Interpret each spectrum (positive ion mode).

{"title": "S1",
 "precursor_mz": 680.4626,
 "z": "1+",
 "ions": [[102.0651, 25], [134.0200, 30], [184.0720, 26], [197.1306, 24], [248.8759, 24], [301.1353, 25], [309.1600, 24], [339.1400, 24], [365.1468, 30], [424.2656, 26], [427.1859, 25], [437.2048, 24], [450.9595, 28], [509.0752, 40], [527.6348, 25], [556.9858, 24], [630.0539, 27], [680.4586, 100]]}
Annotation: [M+H]+ of PC O-30:6, C38H66NO7P (rule-based lipid annotation). Retention time: 359 s.
Annotated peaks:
680.4586 = C38H67NO7P+ (precursor)
427.1859 = C21H32O7P+
309.1600 = C17H26O3P+
197.1306 = C8H22O3P+
184.0720 = C9H12O4+•

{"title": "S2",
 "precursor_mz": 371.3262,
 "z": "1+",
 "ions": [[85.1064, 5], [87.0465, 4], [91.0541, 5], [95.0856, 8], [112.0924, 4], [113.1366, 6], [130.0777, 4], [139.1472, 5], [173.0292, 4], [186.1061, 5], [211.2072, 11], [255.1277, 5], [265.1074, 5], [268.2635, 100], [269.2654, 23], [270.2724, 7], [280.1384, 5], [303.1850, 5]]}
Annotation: The ion is C21H43N2O3+. Confidence 0.94. Retention time: 369 s.
Annotated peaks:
268.2635 = C17H34NO+
139.1472 = C10H19+
95.0856 = C7H11+
91.0541 = C7H7+

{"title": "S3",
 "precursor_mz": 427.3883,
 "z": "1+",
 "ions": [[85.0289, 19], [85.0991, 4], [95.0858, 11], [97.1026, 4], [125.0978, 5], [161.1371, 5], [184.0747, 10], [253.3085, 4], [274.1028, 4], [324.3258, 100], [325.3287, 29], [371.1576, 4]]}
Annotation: Ion C25H51N2O3+, likely [M+H]+ of C25H50N2O3; structure open. Class: Carboxylic acids and derivatives. Confidence 0.94. Retention time: 447 s.
Annotated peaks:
324.3258 = C21H42NO+
95.0858 = C7H11+
85.0289 = C4H5O2+
Chance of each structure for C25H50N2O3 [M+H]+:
carboxymethyl-dimethyl-[3-(octadecanoylamino)propyl]azanium, CCCCCCCCCCCCCCCCCC(=O)NCCC[N+](C)(C)CC(=O)[O-] (38%)
CC(C)CCCCCCCCCCCCCCC(=O)NCCC[N+](C)(C)CC(=O)[O-] (5%)
something else (57%)

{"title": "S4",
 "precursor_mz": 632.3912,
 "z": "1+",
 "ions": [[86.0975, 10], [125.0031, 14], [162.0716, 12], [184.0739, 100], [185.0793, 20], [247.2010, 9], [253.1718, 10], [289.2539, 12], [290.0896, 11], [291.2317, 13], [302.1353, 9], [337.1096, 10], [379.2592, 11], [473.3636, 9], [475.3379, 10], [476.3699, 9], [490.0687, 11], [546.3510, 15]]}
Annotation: The ion is C32H59NO9P+. Class: Glycerophospholipids. Confidence 0.90. Retention time: 451 s.
Annotated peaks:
473.3636 = C30H49O4+
379.2592 = C19H40O5P+
302.1353 = C10H25NO7P+
291.2317 = C19H31O2+
290.0896 = C12H19O6P+•
289.2539 = C20H33O+
184.0739 = C5H15NO4P+

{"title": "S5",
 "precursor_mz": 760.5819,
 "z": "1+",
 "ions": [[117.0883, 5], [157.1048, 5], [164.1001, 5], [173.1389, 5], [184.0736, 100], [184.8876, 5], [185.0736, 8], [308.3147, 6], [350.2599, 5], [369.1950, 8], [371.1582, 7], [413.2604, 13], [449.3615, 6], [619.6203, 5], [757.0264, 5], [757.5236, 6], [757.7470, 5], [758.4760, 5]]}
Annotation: Lipid: PC 34:1 (C42H82NO8P, [M+H]+). Retention time: 597 s.
Annotated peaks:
449.3615 = C28H49O4+
184.0736 = C5H15NO4P+

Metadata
Organism: Mus musculus
Instrument: maXis
Preparation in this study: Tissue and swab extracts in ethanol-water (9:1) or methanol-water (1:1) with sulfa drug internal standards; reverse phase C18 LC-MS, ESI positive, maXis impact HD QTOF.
Extract: ethanol-water (9:1)
Genotype: germ free
Sex: female
Health: healthy
Method: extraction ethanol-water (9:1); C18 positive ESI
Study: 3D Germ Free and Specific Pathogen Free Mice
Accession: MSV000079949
